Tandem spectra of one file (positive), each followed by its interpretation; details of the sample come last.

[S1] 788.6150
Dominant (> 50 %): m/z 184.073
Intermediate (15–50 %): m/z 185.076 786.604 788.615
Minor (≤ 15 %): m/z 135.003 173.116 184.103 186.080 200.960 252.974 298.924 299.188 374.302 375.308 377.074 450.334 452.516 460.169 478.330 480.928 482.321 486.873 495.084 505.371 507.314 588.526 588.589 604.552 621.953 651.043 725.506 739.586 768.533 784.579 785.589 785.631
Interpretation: PC 36:1, C44H86NO8P, [M+H]+; phosphatidylcholine by its class-specific fragments. It comes off at 691 s.
Peak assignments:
m/z 173.116 C9H17O3+
m/z 184.073 C5H15NO4P+
m/z 374.302 C24H40NO2+
m/z 450.334 C23H49NO5P+
m/z 452.516 C31H66N+
m/z 478.330 C24H49NO6P+
m/z 482.321 C23H49NO7P+
m/z 788.615 C44H87NO8P+ (precursor)

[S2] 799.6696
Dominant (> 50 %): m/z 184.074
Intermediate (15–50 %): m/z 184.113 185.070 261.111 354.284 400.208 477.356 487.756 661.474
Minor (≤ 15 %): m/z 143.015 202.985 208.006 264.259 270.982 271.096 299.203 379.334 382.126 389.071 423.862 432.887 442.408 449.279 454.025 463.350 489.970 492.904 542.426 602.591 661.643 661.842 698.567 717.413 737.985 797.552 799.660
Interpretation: Level 3: SM 41:2;O2 | C46H91N2O6P | [M+H]+. It comes off at 695 s.
Peak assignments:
m/z 184.113 C13H14N+
m/z 299.203 C20H27O2+
m/z 449.279 C21H42N2O6P+
m/z 463.350 C25H52O5P+
m/z 799.660 C46H92N2O6P+ (precursor)

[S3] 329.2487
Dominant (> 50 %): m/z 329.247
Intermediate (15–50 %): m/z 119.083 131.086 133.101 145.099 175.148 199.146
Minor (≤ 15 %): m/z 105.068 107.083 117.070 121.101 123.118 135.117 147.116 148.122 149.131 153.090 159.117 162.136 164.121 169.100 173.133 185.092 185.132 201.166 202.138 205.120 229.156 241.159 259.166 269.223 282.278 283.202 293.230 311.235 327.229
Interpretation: Ion formula C22H33O2+; adduct and structure open. It comes off at 700 s.
Peak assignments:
m/z 105.068 C8H9+
m/z 117.070 C9H9+
m/z 121.101 C9H13+
m/z 123.118 C9H15+
m/z 131.086 C10H11+
m/z 133.101 C10H13+
m/z 135.117 C10H15+
m/z 145.099 C11H13+
m/z 147.116 C11H15+
m/z 149.131 C11H17+
m/z 153.090 C9H13O2+
m/z 159.117 C12H15+
m/z 169.100 C13H13+
m/z 173.133 C13H17+
m/z 175.148 C13H19+
m/z 185.132 C14H17+
m/z 199.146 C15H19+
m/z 205.120 C13H17O2+
m/z 229.156 C16H21O+
m/z 241.159 C17H21O+ (C5H12O lost)
m/z 259.166 C17H23O2+ (C5H10 lost)
m/z 269.223 C20H29+ (C2H4O2 lost)
m/z 283.202 C20H27O+ (C2H6O lost)
m/z 311.235 C22H31O+ (H2O lost)
m/z 329.247 C22H33O2+ (precursor)

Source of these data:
Source given for the study: mixed oral bacterial isolates
Mass spectrometer: maXis
Preparation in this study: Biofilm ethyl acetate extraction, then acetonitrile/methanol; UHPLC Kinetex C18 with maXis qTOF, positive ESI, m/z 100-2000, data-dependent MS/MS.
Material: biofilm extract
Project: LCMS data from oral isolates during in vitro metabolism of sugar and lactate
Tags: oral bacteria
